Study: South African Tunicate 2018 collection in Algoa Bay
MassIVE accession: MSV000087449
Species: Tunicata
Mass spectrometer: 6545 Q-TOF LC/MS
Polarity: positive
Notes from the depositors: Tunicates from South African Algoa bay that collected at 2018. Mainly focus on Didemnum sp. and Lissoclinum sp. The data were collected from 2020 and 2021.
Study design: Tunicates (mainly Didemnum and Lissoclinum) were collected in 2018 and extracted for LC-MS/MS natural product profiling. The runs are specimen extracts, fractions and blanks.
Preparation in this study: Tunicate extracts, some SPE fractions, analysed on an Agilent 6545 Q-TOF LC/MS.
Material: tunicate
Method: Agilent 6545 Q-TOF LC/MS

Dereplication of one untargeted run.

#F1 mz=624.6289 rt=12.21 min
dominant (>50%): 624.629 [C40H82NO3+ precursor] | major (15-50%): 311.296 [C20H39O2+] 340.357 [C22H46NO+] | minor (4-15%): 290.245 312.297 373.276 404.304 414.382 | trace (<4%): 252.187 568.304
Result: Ion formula C40H82NO3+; adduct and structure open. Confidence 0.90.

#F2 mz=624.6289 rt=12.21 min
dominant (>50%): 57.071 [C4H9+] 69.070 [C5H9+] 88.076 311.294 [C20H39O2+] | major (15-50%): 58.074 97.100 129.070 312.298 340.359 [C22H46NO+] 358.365
Result: Ion formula C40H82NO3+; adduct and structure open. Confidence 0.92.

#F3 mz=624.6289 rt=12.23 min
dominant (>50%): 57.070 [C4H9+] 58.065 [C3H8N+] 70.065 [C4H8N+] 88.076 [C4H10NO+] 311.295 [C20H39O2+] 312.299 | major (15-50%): 73.028 [C3H5O2+] 85.101 [C6H13+] 102.090 [C5H12NO+] 109.102 [C8H13+]
Result: Ion formula C40H82NO3+; adduct and structure open. Class: Fatty Acyls. Confidence 0.99.
Candidates for C40H81NO3 [M+H]+, with the chance of each: 2-[2-hydroxyethyl(octadecyl)amino]ethyl octadecanoate, CCCCCCCCCCCCCCCCCCN(CCO)CCOC(=O)CCCCCCCCCCCCCCCCC, p=0.48 | something else, p=0.52

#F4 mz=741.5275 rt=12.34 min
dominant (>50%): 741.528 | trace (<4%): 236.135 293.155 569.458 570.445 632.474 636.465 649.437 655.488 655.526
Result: No confident match or formula.

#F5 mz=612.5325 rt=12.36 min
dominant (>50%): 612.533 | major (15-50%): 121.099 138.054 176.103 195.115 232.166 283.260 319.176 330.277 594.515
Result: No confident match or formula.

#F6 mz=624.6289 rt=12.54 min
dominant (>50%): 57.070 [C4H9+] 88.075 | major (15-50%): 69.033 [C4H5O+] 69.070 [C5H9+] 95.086 [C7H11+] 102.091 123.116 [C9H15+] 311.297 312.297 340.355 [C22H46NO+]
Result: Ion formula C40H82NO3+; adduct and structure open. Confidence 0.98.

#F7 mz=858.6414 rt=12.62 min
dominant (>50%): 858.640 [C51H89NO7P+ precursor] | minor (4-15%): 83.086 [C6H11+] 105.071 156.092 161.130 167.082 184.072 184.123 209.132 [C16H17+] 413.201
Result: Level 4: C51H89NO7P+.

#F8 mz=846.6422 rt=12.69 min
dominant (>50%): 846.641 [C50H89NO7P+ precursor] | minor (4-15%): 109.101 [C8H13+] 157.101 [C12H13+] 186.104 226.169 233.152 [C15H21O2+] 254.134 274.170 351.193 [C16H32O6P+] 411.266
Result: Lipid: PC O-42:7 (C50H88NO7P, [M+H]+).

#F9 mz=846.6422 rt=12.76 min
dominant (>50%): 846.644 [C50H89NO7P+ precursor] | trace (<4%): 67.055 [C5H7+] 111.082 184.072 213.128 [C15H17O+] 235.110 475.277 595.376 [C33H56O7P+] 777.595 805.565
Result: Level 3: PC O-42:7 | C50H88NO7P | [M+H]+.

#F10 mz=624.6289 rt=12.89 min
dominant (>50%): 311.294 [C20H39O2+] 340.358 [C22H46NO+] 341.357 | major (15-50%): 57.070 [C4H9+] 69.070 [C5H9+] 82.072 83.084 283.261 312.297 624.626 [C40H82NO3+ precursor]
Result: Ion formula C40H82NO3+; adduct and structure open. Confidence 0.91.

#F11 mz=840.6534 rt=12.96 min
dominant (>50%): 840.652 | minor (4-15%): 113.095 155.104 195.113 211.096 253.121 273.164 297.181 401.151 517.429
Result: No annotation.

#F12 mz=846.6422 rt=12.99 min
dominant (>50%): 846.645 [C50H89NO7P+ precursor] | minor (4-15%): 71.086 [C5H11+] 105.070 [C8H9+] 111.081 [C7H11O+] 113.096 [C7H13O+] 149.095 [C10H13O+] 155.086 [C12H11+] 225.126 260.170 325.197
Result: [M+H]+ of PC O-42:7, C50H88NO7P (rule-based lipid annotation).

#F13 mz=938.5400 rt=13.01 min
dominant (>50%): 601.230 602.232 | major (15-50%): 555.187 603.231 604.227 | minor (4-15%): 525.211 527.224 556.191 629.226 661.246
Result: Unassigned.

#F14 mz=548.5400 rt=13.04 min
dominant (>50%): 236.236 [C16H30N+] | major (15-50%): 237.241 264.268 [C18H34N+] | minor (4-15%): 238.247 250.256 254.248 [C16H32NO+] 265.272 275.177 339.198 351.263
Result: Ion formula C36H70NO2+; adduct and structure open. Class: Sphingolipids. Confidence 0.91.

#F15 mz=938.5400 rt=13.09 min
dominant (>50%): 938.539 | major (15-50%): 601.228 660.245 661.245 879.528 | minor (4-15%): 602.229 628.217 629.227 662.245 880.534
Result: Unknown.

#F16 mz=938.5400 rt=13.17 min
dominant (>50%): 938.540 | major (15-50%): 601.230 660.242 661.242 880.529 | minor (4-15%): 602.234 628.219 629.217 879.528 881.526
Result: Unassigned.

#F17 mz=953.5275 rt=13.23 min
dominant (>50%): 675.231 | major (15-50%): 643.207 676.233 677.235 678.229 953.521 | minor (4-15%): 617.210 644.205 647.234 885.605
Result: No confident match or formula.

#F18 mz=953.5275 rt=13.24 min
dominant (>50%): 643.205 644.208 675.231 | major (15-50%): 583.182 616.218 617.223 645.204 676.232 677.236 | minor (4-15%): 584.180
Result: No annotation.

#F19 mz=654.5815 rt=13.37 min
dominant (>50%): 384.291 [C25H38NO2+] 636.569 [C43H74NO2+ (H2O lost)] | major (15-50%): 74.061 [C3H8NO+] 187.144 296.204 358.276 385.291 557.480 [C36H63NO3+•] 637.577 [C43H75NO2+•] 654.586 [C43H76NO3+ precursor]
Result: Tentative composition C43H76NO3+. Class: Sphingolipids. Confidence 0.75.

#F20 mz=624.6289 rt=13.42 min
dominant (>50%): 57.070 [C4H9+] 88.076 [C4H10NO+] 311.292 | major (15-50%): 55.055 [C4H7+] 81.070 [C6H9+] 102.090 [C5H12NO+] 106.086 [C4H12NO2+] 107.083 121.100 341.363
Result: Ion formula C40H82NO3+; adduct and structure open. Class: Fatty Acyls. Confidence 0.99.
Candidates for C40H81NO3 [M+H]+, with the chance of each: 2-[2-hydroxyethyl(octadecyl)amino]ethyl octadecanoate, CCCCCCCCCCCCCCCCCCN(CCO)CCOC(=O)CCCCCCCCCCCCCCCCC, p=0.48 | something else, p=0.52
